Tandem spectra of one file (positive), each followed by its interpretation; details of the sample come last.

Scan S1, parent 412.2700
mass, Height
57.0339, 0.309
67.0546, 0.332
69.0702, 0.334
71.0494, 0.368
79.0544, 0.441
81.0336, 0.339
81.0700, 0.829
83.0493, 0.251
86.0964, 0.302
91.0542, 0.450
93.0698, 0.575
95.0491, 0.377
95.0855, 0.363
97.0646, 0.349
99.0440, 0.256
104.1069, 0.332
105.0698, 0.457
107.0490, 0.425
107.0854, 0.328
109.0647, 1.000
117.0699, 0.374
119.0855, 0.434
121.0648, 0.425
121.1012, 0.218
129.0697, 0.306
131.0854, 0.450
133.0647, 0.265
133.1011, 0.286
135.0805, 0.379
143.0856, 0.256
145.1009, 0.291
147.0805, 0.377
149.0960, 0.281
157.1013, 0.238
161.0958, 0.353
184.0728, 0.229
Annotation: Ion formula C22H38NO6+; adduct and structure open. Estimated probability 1.00. tR 2.8 min.
Assigned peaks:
184.0728 C9H12O4+•
161.0958 C11H13O+
157.1013 C12H13+
149.0960 C10H13O+
147.0805 C10H11O+
145.1009 C11H13+
143.0856 C11H11+
135.0805 C9H11O+
133.1011 C10H13+
133.0647 C9H9O+
131.0854 C10H11+
129.0697 C10H9+
121.1012 C9H13+
121.0648 C8H9O+
119.0855 C9H11+
117.0699 C9H9+
109.0647 C7H9O+
107.0854 C8H11+
107.0490 C7H7O+
105.0698 C8H9+
99.0440 C5H7O2+
97.0646 C6H9O+
95.0855 C7H11+
95.0491 C6H7O+
93.0698 C7H9+
91.0542 C7H7+
83.0493 C5H7O+
81.0700 C6H9+
81.0336 C5H5O+
79.0544 C6H7+
71.0494 C4H7O+
69.0702 C5H9+
67.0546 C5H7+
57.0339 C3H5O+

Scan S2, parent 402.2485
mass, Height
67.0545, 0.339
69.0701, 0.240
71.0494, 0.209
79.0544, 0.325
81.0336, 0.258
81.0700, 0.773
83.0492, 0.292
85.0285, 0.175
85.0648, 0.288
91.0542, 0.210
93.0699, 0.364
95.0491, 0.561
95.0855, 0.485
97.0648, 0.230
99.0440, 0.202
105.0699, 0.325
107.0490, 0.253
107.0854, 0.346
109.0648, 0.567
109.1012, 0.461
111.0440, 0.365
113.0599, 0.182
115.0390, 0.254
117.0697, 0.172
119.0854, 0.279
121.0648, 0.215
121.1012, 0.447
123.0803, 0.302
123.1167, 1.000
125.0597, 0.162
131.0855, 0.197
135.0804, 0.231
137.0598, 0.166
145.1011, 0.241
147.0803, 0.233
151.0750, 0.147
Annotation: Ion formula C20H36NO7+; adduct and structure open. This ion alone may not settle the call. Estimated probability 0.97. tR 2.9 min.
Assigned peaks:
151.0750 C9H11O2+
147.0803 C10H11O+
145.1011 C11H13+
137.0598 C8H9O2+
135.0804 C9H11O+
131.0855 C10H11+
125.0597 C7H9O2+
123.1167 C9H15+
123.0803 C8H11O+
121.1012 C9H13+
121.0648 C8H9O+
119.0854 C9H11+
117.0697 C9H9+
115.0390 C5H7O3+
113.0599 C6H9O2+
111.0440 C6H7O2+
109.1012 C8H13+
109.0648 C7H9O+
107.0854 C8H11+
107.0490 C7H7O+
105.0699 C8H9+
99.0440 C5H7O2+
97.0648 C6H9O+
95.0855 C7H11+
95.0491 C6H7O+
93.0699 C7H9+
91.0542 C7H7+
85.0648 C5H9O+
85.0285 C4H5O2+
83.0492 C5H7O+
81.0700 C6H9+
81.0336 C5H5O+
79.0544 C6H7+
71.0494 C4H7O+
69.0701 C5H9+
67.0545 C5H7+

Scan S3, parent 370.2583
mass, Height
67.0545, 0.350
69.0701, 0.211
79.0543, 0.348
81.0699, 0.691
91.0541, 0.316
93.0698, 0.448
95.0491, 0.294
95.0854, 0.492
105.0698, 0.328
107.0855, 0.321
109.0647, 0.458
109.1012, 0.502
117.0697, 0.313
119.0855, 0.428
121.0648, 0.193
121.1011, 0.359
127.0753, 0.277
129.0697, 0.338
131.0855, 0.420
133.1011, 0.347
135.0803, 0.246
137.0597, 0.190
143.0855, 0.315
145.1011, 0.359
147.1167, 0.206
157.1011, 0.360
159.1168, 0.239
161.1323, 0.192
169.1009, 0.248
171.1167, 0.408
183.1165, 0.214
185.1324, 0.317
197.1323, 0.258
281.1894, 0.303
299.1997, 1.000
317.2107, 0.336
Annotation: Level 3: related to the [M+NH4]+ ion of 7-hydroxy-1,4a-dimethyl-9-oxo-7-propan-2-yl-2,3,4,4b,5,6,10,10a-octahydrophenanthrene-1-carboxylic acid, CC(C)C1(O)C=C2C(=O)CC3C(C)(C(=O)O)CCCC3(C)C2CC1, with +H2O (+18.0106 Da). That gives C20H36NO5+. The scaffold is a hypothesis. tR 2.9 min.
Assigned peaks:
197.1323 C15H17+
185.1324 C14H17+
183.1165 C14H15+
171.1167 C13H15+
169.1009 C13H13+
159.1168 C12H15+
157.1011 C12H13+
147.1167 C11H15+
145.1011 C11H13+
143.0855 C11H11+
135.0803 C9H11O+
133.1011 C10H13+
131.0855 C10H11+
129.0697 C10H9+
127.0753 C7H11O2+
121.1011 C9H13+
121.0648 C8H9O+
119.0855 C9H11+
117.0697 C9H9+
109.1012 C8H13+
109.0647 C7H9O+
107.0855 C8H11+
105.0698 C8H9+
95.0854 C7H11+
95.0491 C6H7O+
93.0698 C7H9+
91.0541 C7H7+
81.0699 C6H9+
79.0543 C6H7+
69.0701 C5H9+
67.0545 C5H7+

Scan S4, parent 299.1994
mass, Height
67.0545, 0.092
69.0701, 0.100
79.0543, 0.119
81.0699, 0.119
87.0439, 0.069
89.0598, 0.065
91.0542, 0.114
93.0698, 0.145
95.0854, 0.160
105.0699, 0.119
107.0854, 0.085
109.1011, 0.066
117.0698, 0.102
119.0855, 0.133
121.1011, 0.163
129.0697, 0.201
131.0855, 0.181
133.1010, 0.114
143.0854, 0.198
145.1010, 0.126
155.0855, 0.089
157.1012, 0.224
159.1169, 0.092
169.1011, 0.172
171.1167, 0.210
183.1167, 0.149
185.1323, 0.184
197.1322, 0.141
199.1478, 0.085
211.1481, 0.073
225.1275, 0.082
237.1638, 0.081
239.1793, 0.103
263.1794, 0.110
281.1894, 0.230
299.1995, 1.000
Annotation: Ion formula C20H27O2+; adduct and structure open. Estimated probability 1.00. tR 2.9 min.
Assigned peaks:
299.1995 C20H27O2+ precursor
281.1894 C20H25O+ loss of H2O
263.1794 C20H23+ loss of 2 H2O
239.1793 C18H23+ loss of C2H4O2
237.1638 C18H21+ loss of C2H6O2
225.1275 C16H17O+ loss of C4H10O
211.1481 C16H19+ loss of C4H8O2
199.1478 C15H19+
197.1322 C15H17+
185.1323 C14H17+
183.1167 C14H15+
171.1167 C13H15+
169.1011 C13H13+
159.1169 C12H15+
157.1012 C12H13+
155.0855 C12H11+
145.1010 C11H13+
143.0854 C11H11+
133.1010 C10H13+
131.0855 C10H11+
129.0697 C10H9+
121.1011 C9H13+
119.0855 C9H11+
117.0698 C9H9+
109.1011 C8H13+
107.0854 C8H11+
105.0699 C8H9+
95.0854 C7H11+
93.0698 C7H9+
91.0542 C7H7+
87.0439 C4H7O2+
81.0699 C6H9+
79.0543 C6H7+
69.0701 C5H9+
67.0545 C5H7+

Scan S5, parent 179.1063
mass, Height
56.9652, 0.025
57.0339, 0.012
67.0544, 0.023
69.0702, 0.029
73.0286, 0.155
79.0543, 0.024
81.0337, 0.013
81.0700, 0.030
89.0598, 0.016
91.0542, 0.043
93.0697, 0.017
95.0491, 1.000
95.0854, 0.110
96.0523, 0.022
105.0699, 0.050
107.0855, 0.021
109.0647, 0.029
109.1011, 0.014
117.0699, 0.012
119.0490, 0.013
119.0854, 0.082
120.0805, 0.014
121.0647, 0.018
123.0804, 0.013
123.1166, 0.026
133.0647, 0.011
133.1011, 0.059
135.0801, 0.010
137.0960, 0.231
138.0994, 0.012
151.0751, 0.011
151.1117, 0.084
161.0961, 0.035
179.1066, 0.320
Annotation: Ion formula C11H15O2+; adduct and structure open. Estimated probability 1.00. tR 3.0 min.
Assigned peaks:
179.1066 C11H15O2+ precursor
151.1117 C10H15O+ loss of CO
137.0960 C9H13O+ loss of C2H2O
133.1011 C10H13+ loss of CH2O2
119.0854 C9H11+ loss of C2H4O2
105.0699 C8H9+ loss of C3H6O2
95.0854 C7H11+ loss of C4H4O2
95.0491 C6H7O+ loss of C5H8O
91.0542 C7H7+ loss of C4H8O2
73.0286 C3H5O2+

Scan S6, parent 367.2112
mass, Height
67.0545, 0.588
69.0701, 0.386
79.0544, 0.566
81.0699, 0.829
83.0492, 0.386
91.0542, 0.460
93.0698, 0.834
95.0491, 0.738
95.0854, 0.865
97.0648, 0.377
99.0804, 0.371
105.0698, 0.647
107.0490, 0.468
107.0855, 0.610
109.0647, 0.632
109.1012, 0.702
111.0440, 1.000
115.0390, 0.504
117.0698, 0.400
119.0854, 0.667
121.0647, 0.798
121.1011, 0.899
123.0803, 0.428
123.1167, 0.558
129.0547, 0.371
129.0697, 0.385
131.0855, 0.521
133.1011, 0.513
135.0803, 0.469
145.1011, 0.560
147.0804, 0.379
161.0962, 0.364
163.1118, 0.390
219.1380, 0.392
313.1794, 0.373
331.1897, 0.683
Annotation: Ion formula C20H31O6+; adduct and structure open. Estimated probability 0.99. tR 3.0 min.
Assigned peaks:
331.1897 C20H27O4+ loss of 2 H2O
313.1794 C20H25O3+ loss of 3 H2O
219.1380 C14H19O2+
163.1118 C11H15O+
161.0962 C11H13O+
147.0804 C10H11O+
145.1011 C11H13+
135.0803 C9H11O+
133.1011 C10H13+
131.0855 C10H11+
129.0697 C10H9+
129.0547 C6H9O3+
123.1167 C9H15+
123.0803 C8H11O+
121.1011 C9H13+
121.0647 C8H9O+
119.0854 C9H11+
117.0698 C9H9+
115.0390 C5H7O3+
111.0440 C6H7O2+
109.1012 C8H13+
109.0647 C7H9O+
107.0855 C8H11+
107.0490 C7H7O+
105.0698 C8H9+
99.0804 C6H11O+
97.0648 C6H9O+
95.0854 C7H11+
95.0491 C6H7O+
93.0698 C7H9+
91.0542 C7H7+
83.0492 C5H7O+
81.0699 C6H9+
79.0544 C6H7+
69.0701 C5H9+
67.0545 C5H7+

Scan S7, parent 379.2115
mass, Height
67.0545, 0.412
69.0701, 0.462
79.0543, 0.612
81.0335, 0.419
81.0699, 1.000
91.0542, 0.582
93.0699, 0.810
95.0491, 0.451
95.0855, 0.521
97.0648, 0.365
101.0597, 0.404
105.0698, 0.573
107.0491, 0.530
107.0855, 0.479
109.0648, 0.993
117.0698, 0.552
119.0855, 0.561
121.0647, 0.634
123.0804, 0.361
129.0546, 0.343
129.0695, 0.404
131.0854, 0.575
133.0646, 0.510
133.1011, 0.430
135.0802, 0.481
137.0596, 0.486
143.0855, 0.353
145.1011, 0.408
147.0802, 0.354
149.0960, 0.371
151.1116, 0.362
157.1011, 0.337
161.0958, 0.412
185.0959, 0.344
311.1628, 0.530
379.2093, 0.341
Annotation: Ion formula C21H31O6+; adduct and structure open. Estimated probability 1.00. tR 3.1 min.
Assigned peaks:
379.2093 C21H31O6+ precursor
311.1628 C20H23O3+ loss of CH8O3
185.0959 C13H13O+
161.0958 C11H13O+
157.1011 C12H13+
151.1116 C10H15O+
149.0960 C10H13O+
147.0802 C10H11O+
145.1011 C11H13+
143.0855 C11H11+
137.0596 C8H9O2+
135.0802 C9H11O+
133.1011 C10H13+
133.0646 C9H9O+
131.0854 C10H11+
129.0695 C10H9+
129.0546 C6H9O3+
123.0804 C8H11O+
121.0647 C8H9O+
119.0855 C9H11+
117.0698 C9H9+
109.0648 C7H9O+
107.0855 C8H11+
107.0491 C7H7O+
105.0698 C8H9+
101.0597 C5H9O2+
97.0648 C6H9O+
95.0855 C7H11+
95.0491 C6H7O+
93.0699 C7H9+
91.0542 C7H7+
81.0699 C6H9+
81.0335 C5H5O+
79.0543 C6H7+
69.0701 C5H9+
67.0545 C5H7+

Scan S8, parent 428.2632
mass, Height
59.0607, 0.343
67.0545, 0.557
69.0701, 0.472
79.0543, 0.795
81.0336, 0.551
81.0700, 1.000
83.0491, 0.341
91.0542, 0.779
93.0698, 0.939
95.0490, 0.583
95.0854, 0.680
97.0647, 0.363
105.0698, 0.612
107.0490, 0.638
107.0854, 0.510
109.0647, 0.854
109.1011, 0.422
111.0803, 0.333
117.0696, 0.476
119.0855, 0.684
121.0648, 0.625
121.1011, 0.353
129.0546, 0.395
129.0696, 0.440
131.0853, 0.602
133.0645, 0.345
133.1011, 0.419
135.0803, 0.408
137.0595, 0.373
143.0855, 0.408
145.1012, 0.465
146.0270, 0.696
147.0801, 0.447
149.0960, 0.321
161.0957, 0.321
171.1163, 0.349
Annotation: Ion formula C22H38NO7+; adduct and structure open. Estimated probability 0.99. tR 3.1 min.
Assigned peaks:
171.1163 C13H15+
161.0957 C11H13O+
149.0960 C10H13O+
147.0801 C10H11O+
145.1012 C11H13+
143.0855 C11H11+
137.0595 C8H9O2+
135.0803 C9H11O+
133.1011 C10H13+
133.0645 C9H9O+
131.0853 C10H11+
129.0696 C10H9+
129.0546 C6H9O3+
121.1011 C9H13+
121.0648 C8H9O+
119.0855 C9H11+
117.0696 C9H9+
111.0803 C7H11O+
109.1011 C8H13+
109.0647 C7H9O+
107.0854 C8H11+
107.0490 C7H7O+
105.0698 C8H9+
97.0647 C6H9O+
95.0854 C7H11+
95.0490 C6H7O+
93.0698 C7H9+
91.0542 C7H7+
83.0491 C5H7O+
81.0700 C6H9+
81.0336 C5H5O+
79.0543 C6H7+
69.0701 C5H9+
67.0545 C5H7+

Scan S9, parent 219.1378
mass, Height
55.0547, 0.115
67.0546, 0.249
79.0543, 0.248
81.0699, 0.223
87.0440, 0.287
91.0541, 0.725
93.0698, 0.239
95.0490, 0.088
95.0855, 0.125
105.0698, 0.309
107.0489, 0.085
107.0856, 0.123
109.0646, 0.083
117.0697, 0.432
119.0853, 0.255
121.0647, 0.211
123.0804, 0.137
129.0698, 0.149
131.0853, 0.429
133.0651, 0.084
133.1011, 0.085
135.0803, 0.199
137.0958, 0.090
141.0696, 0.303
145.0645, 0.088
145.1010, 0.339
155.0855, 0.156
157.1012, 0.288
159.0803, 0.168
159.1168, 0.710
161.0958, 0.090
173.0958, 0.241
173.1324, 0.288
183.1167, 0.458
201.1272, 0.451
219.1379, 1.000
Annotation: Ion formula C14H19O2+; adduct and structure open. Estimated probability 1.00. tR 3.1 min.
Assigned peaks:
219.1379 C14H19O2+ precursor
201.1272 C14H17O+ loss of H2O
183.1167 C14H15+ loss of 2 H2O
173.1324 C13H17+ loss of CH2O2
173.0958 C12H13O+ loss of C2H6O
161.0958 C11H13O+ loss of C3H6O
159.1168 C12H15+ loss of C2H4O2
159.0803 C11H11O+ loss of C3H8O
157.1012 C12H13+ loss of C2H6O2
155.0855 C12H11+ loss of C2H8O2
145.1010 C11H13+ loss of C3H6O2
145.0645 C10H9O+ loss of C4H10O
141.0696 C11H9+ loss of C3H10O2
137.0958 C9H13O+ loss of C5H6O
135.0803 C9H11O+ loss of C5H8O
133.1011 C10H13+ loss of C4H6O2
133.0651 C9H9O+ loss of C5H10O
131.0853 C10H11+ loss of C4H8O2
129.0698 C10H9+ loss of C4H10O2
123.0804 C8H11O+ loss of C6H8O
121.0647 C8H9O+ loss of C6H10O
119.0853 C9H11+
117.0697 C9H9+
109.0646 C7H9O+
107.0856 C8H11+
107.0489 C7H7O+
105.0698 C8H9+
95.0855 C7H11+
95.0490 C6H7O+
93.0698 C7H9+
91.0541 C7H7+
87.0440 C4H7O2+
81.0699 C6H9+
79.0543 C6H7+
67.0546 C5H7+
55.0547 C4H7+

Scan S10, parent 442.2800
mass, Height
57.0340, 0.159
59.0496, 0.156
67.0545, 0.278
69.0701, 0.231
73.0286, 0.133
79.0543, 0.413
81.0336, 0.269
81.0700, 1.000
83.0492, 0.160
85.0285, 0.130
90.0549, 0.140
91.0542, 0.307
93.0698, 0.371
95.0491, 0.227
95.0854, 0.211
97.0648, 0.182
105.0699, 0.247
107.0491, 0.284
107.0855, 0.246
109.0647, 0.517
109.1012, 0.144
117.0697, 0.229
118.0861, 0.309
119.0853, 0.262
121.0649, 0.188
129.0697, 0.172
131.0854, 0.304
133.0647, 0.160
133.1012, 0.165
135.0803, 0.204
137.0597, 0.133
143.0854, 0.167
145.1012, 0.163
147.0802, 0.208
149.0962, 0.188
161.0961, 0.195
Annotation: Ion formula C23H40NO7+; adduct and structure open. Estimated probability 0.94. tR 3.1 min.
Assigned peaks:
161.0961 C11H13O+
149.0962 C10H13O+
147.0802 C10H11O+
145.1012 C11H13+
143.0854 C11H11+
137.0597 C8H9O2+
135.0803 C9H11O+
133.1012 C10H13+
133.0647 C9H9O+
131.0854 C10H11+
129.0697 C10H9+
121.0649 C8H9O+
119.0853 C9H11+
117.0697 C9H9+
109.1012 C8H13+
109.0647 C7H9O+
107.0855 C8H11+
107.0491 C7H7O+
105.0699 C8H9+
97.0648 C6H9O+
95.0854 C7H11+
95.0491 C6H7O+
93.0698 C7H9+
91.0542 C7H7+
85.0285 C4H5O2+
83.0492 C5H7O+
81.0700 C6H9+
81.0336 C5H5O+
79.0543 C6H7+
73.0286 C3H5O2+
69.0701 C5H9+
67.0545 C5H7+
59.0496 C3H7O+
57.0340 C3H5O+

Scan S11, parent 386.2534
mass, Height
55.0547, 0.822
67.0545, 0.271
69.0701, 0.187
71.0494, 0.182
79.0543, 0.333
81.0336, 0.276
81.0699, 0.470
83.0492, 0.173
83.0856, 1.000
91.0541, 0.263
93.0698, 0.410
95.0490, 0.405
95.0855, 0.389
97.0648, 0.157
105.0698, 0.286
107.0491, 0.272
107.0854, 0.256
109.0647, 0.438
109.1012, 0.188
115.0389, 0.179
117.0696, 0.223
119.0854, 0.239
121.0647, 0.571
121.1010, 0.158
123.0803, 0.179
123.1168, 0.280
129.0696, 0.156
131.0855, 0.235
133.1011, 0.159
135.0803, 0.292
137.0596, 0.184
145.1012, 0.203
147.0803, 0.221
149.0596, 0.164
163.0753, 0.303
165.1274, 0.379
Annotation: Ion C20H36NO6+, likely [M+NH4]+ of C20H32O6; structure open. Estimated probability 0.94. tR 3.2 min.
Assigned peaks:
165.1274 C11H17O+
163.0753 C10H11O2+
149.0596 C9H9O2+
147.0803 C10H11O+
145.1012 C11H13+
137.0596 C8H9O2+
135.0803 C9H11O+
133.1011 C10H13+
131.0855 C10H11+
129.0696 C10H9+
123.1168 C9H15+
123.0803 C8H11O+
121.1010 C9H13+
121.0647 C8H9O+
119.0854 C9H11+
117.0696 C9H9+
115.0389 C5H7O3+
109.1012 C8H13+
109.0647 C7H9O+
107.0854 C8H11+
107.0491 C7H7O+
105.0698 C8H9+
97.0648 C6H9O+
95.0855 C7H11+
95.0490 C6H7O+
93.0698 C7H9+
91.0541 C7H7+
83.0856 C6H11+
83.0492 C5H7O+
81.0699 C6H9+
81.0336 C5H5O+
79.0543 C6H7+
71.0494 C4H7O+
69.0701 C5H9+
67.0545 C5H7+
55.0547 C4H7+

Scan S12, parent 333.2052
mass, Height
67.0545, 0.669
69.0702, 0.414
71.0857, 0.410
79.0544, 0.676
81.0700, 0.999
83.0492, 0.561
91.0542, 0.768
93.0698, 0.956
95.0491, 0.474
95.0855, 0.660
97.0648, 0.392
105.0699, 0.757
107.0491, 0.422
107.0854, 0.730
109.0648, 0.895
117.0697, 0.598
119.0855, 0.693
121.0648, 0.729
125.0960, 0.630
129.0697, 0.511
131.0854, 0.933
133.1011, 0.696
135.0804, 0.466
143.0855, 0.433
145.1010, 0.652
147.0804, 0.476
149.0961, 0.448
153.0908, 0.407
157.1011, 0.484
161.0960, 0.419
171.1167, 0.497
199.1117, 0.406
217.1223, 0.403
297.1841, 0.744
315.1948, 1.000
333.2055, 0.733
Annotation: Ion formula C20H29O4+; adduct and structure open. Estimated probability 1.00. tR 3.2 min.
Assigned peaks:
333.2055 C20H29O4+ precursor
315.1948 C20H27O3+ loss of H2O
297.1841 C20H25O2+ loss of 2 H2O
217.1223 C14H17O2+
199.1117 C14H15O+
171.1167 C13H15+
161.0960 C11H13O+
157.1011 C12H13+
153.0908 C9H13O2+
149.0961 C10H13O+
147.0804 C10H11O+
145.1010 C11H13+
143.0855 C11H11+
135.0804 C9H11O+
133.1011 C10H13+
131.0854 C10H11+
129.0697 C10H9+
125.0960 C8H13O+
121.0648 C8H9O+
119.0855 C9H11+
117.0697 C9H9+
109.0648 C7H9O+
107.0854 C8H11+
107.0491 C7H7O+
105.0699 C8H9+
97.0648 C6H9O+
95.0855 C7H11+
95.0491 C6H7O+
93.0698 C7H9+
91.0542 C7H7+
83.0492 C5H7O+
81.0700 C6H9+
79.0544 C6H7+
71.0857 C5H11+
69.0702 C5H9+
67.0545 C5H7+

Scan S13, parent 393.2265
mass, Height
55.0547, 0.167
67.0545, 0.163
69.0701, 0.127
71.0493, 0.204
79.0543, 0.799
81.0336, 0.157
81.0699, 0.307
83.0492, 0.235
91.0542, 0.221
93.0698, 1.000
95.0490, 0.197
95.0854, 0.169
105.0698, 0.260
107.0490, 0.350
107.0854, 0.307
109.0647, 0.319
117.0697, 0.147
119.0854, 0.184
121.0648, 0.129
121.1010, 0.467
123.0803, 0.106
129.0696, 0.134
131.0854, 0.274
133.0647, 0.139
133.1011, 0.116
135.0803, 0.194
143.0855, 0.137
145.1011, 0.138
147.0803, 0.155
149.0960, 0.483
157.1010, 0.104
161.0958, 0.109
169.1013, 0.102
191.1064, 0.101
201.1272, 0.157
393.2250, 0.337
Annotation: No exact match. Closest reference: 4-acetyloxy-8-(3-oxo-2-pent-2-enylcyclopenten-1-yl)octanoic acid, CCC=CCC1=C(CCCCC(CCC(=O)O)OC(C)=O)CCC1=O ([M+H]+ 351.2166), shifted by +42.0106 (+C2H2O). Likely C22H32O6, observed as [M+H]+. Treat the relationship as a lead only. tR 3.2 min.
Assigned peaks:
393.2250 C22H33O6+ precursor
201.1272 C14H17O+
191.1064 C12H15O2+
161.0958 C11H13O+
157.1010 C12H13+
149.0960 C10H13O+
147.0803 C10H11O+
145.1011 C11H13+
143.0855 C11H11+
135.0803 C9H11O+
133.1011 C10H13+
133.0647 C9H9O+
131.0854 C10H11+
129.0696 C10H9+
123.0803 C8H11O+
121.1010 C9H13+
121.0648 C8H9O+
119.0854 C9H11+
117.0697 C9H9+
109.0647 C7H9O+
107.0854 C8H11+
107.0490 C7H7O+
105.0698 C8H9+
95.0854 C7H11+
95.0490 C6H7O+
93.0698 C7H9+
91.0542 C7H7+
83.0492 C5H7O+
81.0699 C6H9+
79.0543 C6H7+
71.0493 C4H7O+
69.0701 C5H9+
67.0545 C5H7+
55.0547 C4H7+

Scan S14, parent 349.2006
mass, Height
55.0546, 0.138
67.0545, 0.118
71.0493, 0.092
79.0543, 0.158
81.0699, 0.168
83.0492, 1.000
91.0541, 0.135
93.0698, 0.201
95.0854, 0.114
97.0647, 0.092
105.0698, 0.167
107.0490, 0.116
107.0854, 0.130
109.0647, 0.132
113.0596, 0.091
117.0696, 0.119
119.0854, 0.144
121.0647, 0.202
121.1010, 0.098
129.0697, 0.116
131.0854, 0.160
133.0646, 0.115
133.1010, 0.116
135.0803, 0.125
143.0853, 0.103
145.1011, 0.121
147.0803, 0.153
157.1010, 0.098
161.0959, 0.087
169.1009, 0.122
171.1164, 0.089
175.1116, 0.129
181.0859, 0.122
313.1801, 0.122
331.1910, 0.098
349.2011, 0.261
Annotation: Ion formula C20H29O5+; adduct and structure open. Estimated probability 0.99. tR 3.2 min.
Assigned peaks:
349.2011 C20H29O5+ precursor
331.1910 C20H27O4+ loss of H2O
313.1801 C20H25O3+ loss of 2 H2O
181.0859 C10H13O3+
175.1116 C12H15O+
171.1164 C13H15+
169.1009 C13H13+
161.0959 C11H13O+
157.1010 C12H13+
147.0803 C10H11O+
145.1011 C11H13+
143.0853 C11H11+
135.0803 C9H11O+
133.1010 C10H13+
133.0646 C9H9O+
131.0854 C10H11+
129.0697 C10H9+
121.1010 C9H13+
121.0647 C8H9O+
119.0854 C9H11+
117.0696 C9H9+
113.0596 C6H9O2+
109.0647 C7H9O+
107.0854 C8H11+
107.0490 C7H7O+
105.0698 C8H9+
97.0647 C6H9O+
95.0854 C7H11+
93.0698 C7H9+
91.0541 C7H7+
83.0492 C5H7O+
81.0699 C6H9+
79.0543 C6H7+
71.0493 C4H7O+
67.0545 C5H7+
55.0546 C4H7+

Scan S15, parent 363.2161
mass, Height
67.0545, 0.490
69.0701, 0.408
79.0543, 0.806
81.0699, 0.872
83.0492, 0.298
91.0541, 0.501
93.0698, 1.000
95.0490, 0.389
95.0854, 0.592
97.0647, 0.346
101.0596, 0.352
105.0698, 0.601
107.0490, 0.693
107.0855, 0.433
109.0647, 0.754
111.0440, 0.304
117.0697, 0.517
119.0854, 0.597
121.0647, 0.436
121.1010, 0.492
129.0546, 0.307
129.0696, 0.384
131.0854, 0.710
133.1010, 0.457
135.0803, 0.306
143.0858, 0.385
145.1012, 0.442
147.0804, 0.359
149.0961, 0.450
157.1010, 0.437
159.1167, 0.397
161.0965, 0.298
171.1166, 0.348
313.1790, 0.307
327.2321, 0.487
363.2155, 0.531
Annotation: Ion C21H31O5+, likely [M+H]+ of C21H30O5; structure open. Estimated probability 0.73. tR 3.2 min.
Assigned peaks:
363.2155 C21H31O5+ precursor
313.1790 C20H25O3+ loss of CH6O2
171.1166 C13H15+
161.0965 C11H13O+
159.1167 C12H15+
157.1010 C12H13+
149.0961 C10H13O+
147.0804 C10H11O+
145.1012 C11H13+
143.0858 C11H11+
135.0803 C9H11O+
133.1010 C10H13+
131.0854 C10H11+
129.0696 C10H9+
129.0546 C6H9O3+
121.1010 C9H13+
121.0647 C8H9O+
119.0854 C9H11+
117.0697 C9H9+
111.0440 C6H7O2+
109.0647 C7H9O+
107.0855 C8H11+
107.0490 C7H7O+
105.0698 C8H9+
101.0596 C5H9O2+
97.0647 C6H9O+
95.0854 C7H11+
95.0490 C6H7O+
93.0698 C7H9+
91.0541 C7H7+
83.0492 C5H7O+
81.0699 C6H9+
79.0543 C6H7+
69.0701 C5H9+
67.0545 C5H7+

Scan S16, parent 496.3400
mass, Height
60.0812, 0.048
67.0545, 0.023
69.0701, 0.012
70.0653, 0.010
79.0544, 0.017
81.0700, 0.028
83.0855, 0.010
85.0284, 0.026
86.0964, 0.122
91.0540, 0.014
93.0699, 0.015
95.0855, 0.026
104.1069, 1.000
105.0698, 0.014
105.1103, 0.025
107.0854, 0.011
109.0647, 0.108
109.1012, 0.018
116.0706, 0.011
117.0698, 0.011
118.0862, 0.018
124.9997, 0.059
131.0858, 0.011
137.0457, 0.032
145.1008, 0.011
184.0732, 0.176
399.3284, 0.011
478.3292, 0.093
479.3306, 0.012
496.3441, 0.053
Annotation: [M+H]+ of C24H50NO7P. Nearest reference: LPC 16:0; the fit is partial. Belongs to lysophosphatidylcholine. tR 3.2 min.
Assigned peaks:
496.3441 C24H51NO7P+ precursor
478.3292 C24H49NO6P+ loss of H2O
184.0732 C5H15NO4P+
124.9997 C2H6O4P+
104.1069 C5H14NO+
86.0964 C5H12N+
60.0812 C3H10N+

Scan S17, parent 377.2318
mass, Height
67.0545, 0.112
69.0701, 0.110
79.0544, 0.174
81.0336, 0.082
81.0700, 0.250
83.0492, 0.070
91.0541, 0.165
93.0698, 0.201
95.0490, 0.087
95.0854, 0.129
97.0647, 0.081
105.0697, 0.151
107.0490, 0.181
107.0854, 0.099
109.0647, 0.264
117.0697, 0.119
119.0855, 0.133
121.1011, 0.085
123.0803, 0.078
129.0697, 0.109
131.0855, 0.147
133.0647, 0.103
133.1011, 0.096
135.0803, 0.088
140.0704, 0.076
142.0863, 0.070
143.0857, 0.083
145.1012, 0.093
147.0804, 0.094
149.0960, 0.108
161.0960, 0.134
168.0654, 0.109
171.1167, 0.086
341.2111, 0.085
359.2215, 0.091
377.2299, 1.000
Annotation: Ion formula C22H33O5+; adduct and structure open. Estimated probability 0.92. tR 3.3 min.
Assigned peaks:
377.2299 C22H33O5+ precursor
359.2215 C22H31O4+ loss of H2O
341.2111 C22H29O3+ loss of 2 H2O
171.1167 C13H15+
161.0960 C11H13O+
149.0960 C10H13O+
147.0804 C10H11O+
145.1012 C11H13+
143.0857 C11H11+
135.0803 C9H11O+
133.1011 C10H13+
133.0647 C9H9O+
131.0855 C10H11+
129.0697 C10H9+
123.0803 C8H11O+
121.1011 C9H13+
119.0855 C9H11+
117.0697 C9H9+
109.0647 C7H9O+
107.0854 C8H11+
107.0490 C7H7O+
105.0697 C8H9+
97.0647 C6H9O+
95.0854 C7H11+
95.0490 C6H7O+
93.0698 C7H9+
91.0541 C7H7+
83.0492 C5H7O+
81.0700 C6H9+
81.0336 C5H5O+
79.0544 C6H7+
69.0701 C5H9+
67.0545 C5H7+

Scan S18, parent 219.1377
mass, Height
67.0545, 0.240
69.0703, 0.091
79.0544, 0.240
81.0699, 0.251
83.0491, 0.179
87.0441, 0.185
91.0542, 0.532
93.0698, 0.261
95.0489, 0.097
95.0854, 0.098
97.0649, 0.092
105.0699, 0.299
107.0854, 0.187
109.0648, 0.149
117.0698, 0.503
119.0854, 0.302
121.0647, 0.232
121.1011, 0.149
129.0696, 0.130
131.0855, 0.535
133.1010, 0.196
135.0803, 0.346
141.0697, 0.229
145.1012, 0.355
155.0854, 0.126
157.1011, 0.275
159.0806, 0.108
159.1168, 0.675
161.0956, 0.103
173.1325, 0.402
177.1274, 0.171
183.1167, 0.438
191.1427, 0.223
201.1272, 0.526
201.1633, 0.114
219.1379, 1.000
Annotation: Ion formula C14H19O2+; adduct and structure open. Estimated probability 1.00. tR 3.3 min.
Assigned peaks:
219.1379 C14H19O2+ precursor
201.1272 C14H17O+ loss of H2O
191.1427 C13H19O+ loss of CO
183.1167 C14H15+ loss of 2 H2O
177.1274 C12H17O+ loss of C2H2O
173.1325 C13H17+ loss of CH2O2
161.0956 C11H13O+ loss of C3H6O
159.1168 C12H15+ loss of C2H4O2
159.0806 C11H11O+ loss of C3H8O
157.1011 C12H13+ loss of C2H6O2
155.0854 C12H11+ loss of C2H8O2
145.1012 C11H13+ loss of C3H6O2
141.0697 C11H9+ loss of C3H10O2
135.0803 C9H11O+ loss of C5H8O
133.1010 C10H13+ loss of C4H6O2
131.0855 C10H11+ loss of C4H8O2
129.0696 C10H9+ loss of C4H10O2
121.1011 C9H13+ loss of C5H6O2
121.0647 C8H9O+ loss of C6H10O
119.0854 C9H11+
117.0698 C9H9+
109.0648 C7H9O+
107.0854 C8H11+
105.0699 C8H9+
97.0649 C6H9O+
95.0854 C7H11+
95.0489 C6H7O+
93.0698 C7H9+
91.0542 C7H7+
87.0441 C4H7O2+
83.0491 C5H7O+
81.0699 C6H9+
79.0544 C6H7+
69.0703 C5H9+
67.0545 C5H7+

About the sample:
Source given for the study: environmental samples
Instrument: Q Exactive
Preparation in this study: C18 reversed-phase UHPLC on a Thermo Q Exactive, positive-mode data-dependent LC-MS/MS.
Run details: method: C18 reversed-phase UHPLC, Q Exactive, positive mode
Data set: EMP 500 Metabolomics
Accession: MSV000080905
